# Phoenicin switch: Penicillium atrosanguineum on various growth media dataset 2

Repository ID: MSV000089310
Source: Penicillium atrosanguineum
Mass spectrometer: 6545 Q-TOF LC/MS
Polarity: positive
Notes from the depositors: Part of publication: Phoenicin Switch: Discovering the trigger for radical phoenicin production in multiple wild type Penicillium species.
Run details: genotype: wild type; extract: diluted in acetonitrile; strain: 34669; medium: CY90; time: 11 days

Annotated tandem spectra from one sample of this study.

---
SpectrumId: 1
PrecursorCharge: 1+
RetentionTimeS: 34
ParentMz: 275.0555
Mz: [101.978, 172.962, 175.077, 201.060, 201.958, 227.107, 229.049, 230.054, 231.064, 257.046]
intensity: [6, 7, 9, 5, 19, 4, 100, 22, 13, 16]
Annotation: Tentative composition C14H11O6+.
Peak assignments: 257.046 C14H9O5+ (loss of H2O); 231.064 C13H11O4+ (loss of CO2); 229.049 C13H9O4+ (loss of CH2O2); 175.077 C11H11O2+ (loss of C3O4)

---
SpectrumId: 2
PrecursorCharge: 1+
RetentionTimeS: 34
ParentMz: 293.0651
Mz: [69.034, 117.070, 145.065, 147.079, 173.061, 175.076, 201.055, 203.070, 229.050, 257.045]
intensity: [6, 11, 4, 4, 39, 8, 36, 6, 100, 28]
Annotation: C14H13O7+; most likely C14H12O7 as [M+H]+. No structure assigned.
Peak assignments: 257.045 C14H9O5+ (loss of 2 H2O); 229.050 C13H9O4+ (loss of CH2O2 + H2O); 203.070 C12H11O3+ (loss of C2H2O4); 201.055 C12H9O3+ (loss of C2H4O4); 175.076 C11H11O2+; 173.061 C11H9O2+; 147.079 C10H11O+; 117.070 C9H9+; 69.034 C4H5O+

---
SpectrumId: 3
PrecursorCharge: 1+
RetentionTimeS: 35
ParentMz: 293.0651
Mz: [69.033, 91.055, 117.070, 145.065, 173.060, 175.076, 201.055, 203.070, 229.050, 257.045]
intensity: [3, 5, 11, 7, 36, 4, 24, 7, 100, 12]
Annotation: C14H13O7+; most likely C14H12O7 as [M+H]+. No structure assigned.
Peak assignments: 257.045 C14H9O5+ (loss of 2 H2O); 229.050 C13H9O4+ (loss of CH2O2 + H2O); 203.070 C12H11O3+ (loss of C2H2O4); 201.055 C12H9O3+ (loss of C2H4O4); 173.060 C11H9O2+; 145.065 C10H9O+; 117.070 C9H9+; 91.055 C7H7+

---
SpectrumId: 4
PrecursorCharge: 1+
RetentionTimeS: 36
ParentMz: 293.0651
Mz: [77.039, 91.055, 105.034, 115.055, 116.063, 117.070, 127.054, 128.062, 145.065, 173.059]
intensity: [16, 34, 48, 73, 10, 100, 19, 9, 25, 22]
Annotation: C14H13O7+; most likely C14H12O7 as [M+H]+. No structure assigned.
Peak assignments: 173.059 C11H9O2+; 145.065 C10H9O+; 127.054 C10H7+; 117.070 C9H9+; 115.055 C9H7+; 105.034 C7H5O+; 91.055 C7H7+; 77.039 C6H5+

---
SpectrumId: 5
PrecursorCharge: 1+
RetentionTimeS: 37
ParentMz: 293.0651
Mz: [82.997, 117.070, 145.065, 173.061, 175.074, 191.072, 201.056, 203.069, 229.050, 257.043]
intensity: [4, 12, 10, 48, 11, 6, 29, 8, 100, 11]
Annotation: C14H13O7+; most likely C14H12O7 as [M+H]+. No structure assigned.
Peak assignments: 257.043 C14H9O5+ (loss of 2 H2O); 229.050 C13H9O4+ (loss of CH2O2 + H2O); 203.069 C12H11O3+ (loss of C2H2O4); 201.056 C12H9O3+ (loss of C2H4O4); 175.074 C11H11O2+; 173.061 C11H9O2+; 145.065 C10H9O+; 117.070 C9H9+; 82.997 H3O5+

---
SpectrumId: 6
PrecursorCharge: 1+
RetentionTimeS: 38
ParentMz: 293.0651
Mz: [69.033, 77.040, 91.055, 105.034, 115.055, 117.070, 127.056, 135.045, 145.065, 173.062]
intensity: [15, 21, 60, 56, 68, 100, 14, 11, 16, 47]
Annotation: C14H13O7+; most likely C14H12O7 as [M+H]+. No structure assigned.
Peak assignments: 145.065 C10H9O+; 135.045 C8H7O2+; 127.056 C10H7+; 117.070 C9H9+; 115.055 C9H7+; 105.034 C7H5O+; 91.055 C7H7+; 77.040 C6H5+; 69.033 C4H5O+

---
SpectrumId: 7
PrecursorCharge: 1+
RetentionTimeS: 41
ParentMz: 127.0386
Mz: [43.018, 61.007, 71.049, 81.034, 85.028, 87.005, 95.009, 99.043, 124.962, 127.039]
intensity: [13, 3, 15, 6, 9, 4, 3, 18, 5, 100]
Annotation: Ion formula C6H7O3+; adduct and structure open. Likely class: Pyrans.
Peak assignments: 127.039 precursor; 99.043 C5H7O2+ (loss of CO); 85.028 C4H5O2+ (loss of C2H2O); 81.034 C5H5O+ (loss of CH2O2); 71.049 C4H7O+ (loss of C2O2); 43.018 C2H3O+ (loss of C4H4O2)

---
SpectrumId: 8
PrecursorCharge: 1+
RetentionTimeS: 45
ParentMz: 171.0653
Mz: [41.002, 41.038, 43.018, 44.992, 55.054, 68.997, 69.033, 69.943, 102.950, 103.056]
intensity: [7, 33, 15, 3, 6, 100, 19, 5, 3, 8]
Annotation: C8H11O4+; most likely C8H10O4 as [M+H]+. No structure assigned.
Peak assignments: 69.033 C4H5O+; 68.997 C3HO2+; 55.054 C4H7+; 43.018 C2H3O+; 41.038 C3H5+; 41.002 C2HO+
Structure candidates for C8H10O4 [M+H]+, most likely first: methyl 4-cyclopropyl-2,4-dioxobutanoate, COC(=O)C(=O)CC(=O)C1CC1 0.07; methyl 2-hydroxy-4-oxocyclohex-2-ene-1-carboxylate, COC(=O)C1CCC(=O)C=C1O 0.05; methyl 2,6-dioxocyclohexane-1-carboxylate, COC(=O)C1C(=O)CCCC1=O 0.03; other 0.85
